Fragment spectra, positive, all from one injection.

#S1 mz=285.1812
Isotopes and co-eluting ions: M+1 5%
Weak [0-10%]	56.0504 58.0661 68.0505 69.0708 [C5H9+] 70.0659 [C4H8N+] 74.0608 [C3H8NO+] 82.0659 85.0893 86.0608 [C4H8NO+] 100.0760 116.0709
Strong [30-100%]	142.1229 [C8H16NO+] 285.1810 [precursor]
Identity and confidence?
Likely formula C14H24N2O4 ([M+H]+, ion C14H25N2O4+). Estimated probability 0.98. It comes off at 204 s.

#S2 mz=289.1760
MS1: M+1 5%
Weak [0-10%]	56.0504 58.0660 69.0707 [C5H9+] 70.0660 [C4H8N+] 74.0609 [C3H8NO+] 85.0892 86.0608 122.0969 124.1124
Medium [10-30%]	289.1760 [precursor]
Strong [30-100%]	142.1229 [C8H16NO+]
Identity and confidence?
The ion is C13H25N2O5+. Another ion of the same compound would help confirm this. Estimated probability 0.93. It comes off at 205 s.

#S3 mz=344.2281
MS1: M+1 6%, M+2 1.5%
Weak [0-10%]	85.0292 [C4H5O2+] 87.0449 221.1387 239.1494 241.2359 283.1751 300.3174 300.3621
Medium [10-30%]	177.1123 [C8H17O4+] 344.2287 [precursor]
Strong [30-100%]	89.0604 [C4H9O2+] 133.0862 [C6H13O3+] 327.2015 [C14H31O8+ (loss of NH3)]
What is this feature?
heptaethylene glycol, OCCOCCOCCOCCOCCOCCOCCO; C14H30O8, [M+NH4]+. No standard was run. Likely class: Organooxygen compounds. Estimated probability 0.94. It comes off at 207 s.
Chance of each structure for C14H30O8 [M+NH4]+: heptaethylene glycol, OCCOCCOCCOCCOCCOCCOCCO, p=0.94; not listed, p=0.06

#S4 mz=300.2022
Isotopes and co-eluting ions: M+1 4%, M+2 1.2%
Weak [0-10%]	88.0764 91.0548 119.0494 195.1223 213.0911 239.1490 300.1995 [precursor]
Medium [10-30%]	177.1124
Strong [30-100%]	89.0604 [C4H9O2+] 133.0862 [C6H13O3+] 283.1754 [C12H27O7+ (loss of NH3)]
Annotation?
Hexaethylene glycol, OCCOCCOCCOCCOCCOCCO; C12H26O7, [M+NH4]+. No standard was run. Estimated probability 0.92. It comes off at 208 s.
Chance of each structure for C12H26O7 [M+NH4]+: Hexaethylene glycol, OCCOCCOCCOCCOCCOCCO, p=0.92; not listed, p=0.08

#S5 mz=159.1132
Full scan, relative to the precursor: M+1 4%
Weak [0-10%]	70.0657
Medium [10-30%]	70.0296 [C3H4NO+ (loss of C4H11NO)] 88.0764 [C4H10NO+ (loss of C3H5NO)] 159.1128 [precursor]
Strong [30-100%]	72.0452 [C3H6NO+ (loss of C4H9NO)] 114.0554 [C5H8NO2+ (loss of C2H7N)]
Identity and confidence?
Likely formula C7H14N2O2 ([M+H]+, ion C7H15N2O2+). Estimated probability 0.99. It comes off at 208 s.
Chance of each structure for C7H14N2O2 [M+H]+: N-ethylmorpholine-4-carboxamide, CCNC(=O)N1CCOCC1, p=0.35; not listed, p=0.65

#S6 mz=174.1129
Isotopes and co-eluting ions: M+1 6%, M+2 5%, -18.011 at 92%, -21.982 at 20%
Weak [0-10%]	58.9330 59.0501 81.9937 82.0204 82.0469 84.0452 [C4H6NO+ (loss of C4H10O2)] 85.9160 97.0657 [C6H9O+ (loss of C2H7NO2)] 100.0761 112.0763 [C6H10NO+ (loss of C2H6O2)] 146.0641 159.0586 161.9659
Medium [10-30%]	70.0660 [C4H8N+] 99.0685
Strong [30-100%]	86.0608 [C4H8NO+ (loss of C4H8O2)] 87.0686 88.0764 [C4H10NO+ (loss of C4H6O2)] 156.1021 [C8H14NO2+ (loss of H2O)] 174.1128 [precursor]
Which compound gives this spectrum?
Likely formula C8H15NO3 ([M+H]+, ion C8H16NO3+). Estimated probability 0.79. It comes off at 210 s.
Chance of each structure for C8H15NO3 [M+H]+: CC(=O)CC(C)NC(C)C(=O)O, p=0.10; CC(=O)C(C)NC(C)(C)C(=O)O (in silico), p=0.03; not listed, p=0.87

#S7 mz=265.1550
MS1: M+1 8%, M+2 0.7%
Weak [0-10%]	57.0582 103.0548 [C8H7+] 219.1503 [C13H19N2O+ (loss of CH2O2)]
Medium [10-30%]	55.0552 [C4H7+] 120.0812 [C8H10N+ phenylalanine immonium] 166.0863 [C9H12NO2+ (loss of C5H9NO)] 265.1550 [precursor]
Strong [30-100%]	72.0816 [C4H10N+ valine immonium]
What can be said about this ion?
Level 2: Valylphenylalanine | C14H20N2O3 | [M+H]+ | CC(C)C(N)C(=O)NC(Cc1ccccc1)C(=O)O Stereochemistry is not determined. It comes off at 210 s.

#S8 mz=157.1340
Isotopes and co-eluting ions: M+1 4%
Weak [0-10%]	58.0295 [C2H4NO+ (loss of C6H13N)] 59.0694 64.9630 70.0660 72.0160 74.9360 75.0154 75.0854 77.9398 81.8809 81.9127 81.9455 81.9907 93.9488 94.0330 94.0731 100.0707 100.1120 [C6H14N+ (loss of C2H3NO)] 107.8756 110.8800
Medium [10-30%]	55.0551 [C4H7+] 58.0660 [C3H8N+ (loss of C5H9NO)] 83.0865 [C6H11+ (loss of C2H6N2O)]
Strong [30-100%]	75.0561 [C2H7N2O+ (loss of C6H10)] 157.1331 [precursor]
What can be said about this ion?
Likely formula C8H16N2O ([M+H]+, ion C8H17N2O+). Estimated probability 0.93. It comes off at 211 s.
Chance of each structure for C8H16N2O [M+H]+: 1-cyclohexyl-3-methylurea, CNC(=O)NC1CCCCC1, p=0.36; not listed, p=0.64

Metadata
Organism: Homo sapiens
Mass spectrometer: Thermo Q Exactive HF hybrid Orbitrap
Preparation in this study: Stool polar metabolite extraction at 10 mg/mL; HILIC (SeQuant ZIC-pHILIC) LC-MS/MS on Thermo Q Exactive HF with data-dependent acquisition.
Time: infancy
Clinical group: peanut allergic
Material: feces
Sample: chromatography: HILIC; SeQuant ZIC-pHILIC (150 x 2.1 mm,5um); allergic infant: Allergic infant
Title: Stool global metabolite levels in peanut allergy (Part 2)
Accession: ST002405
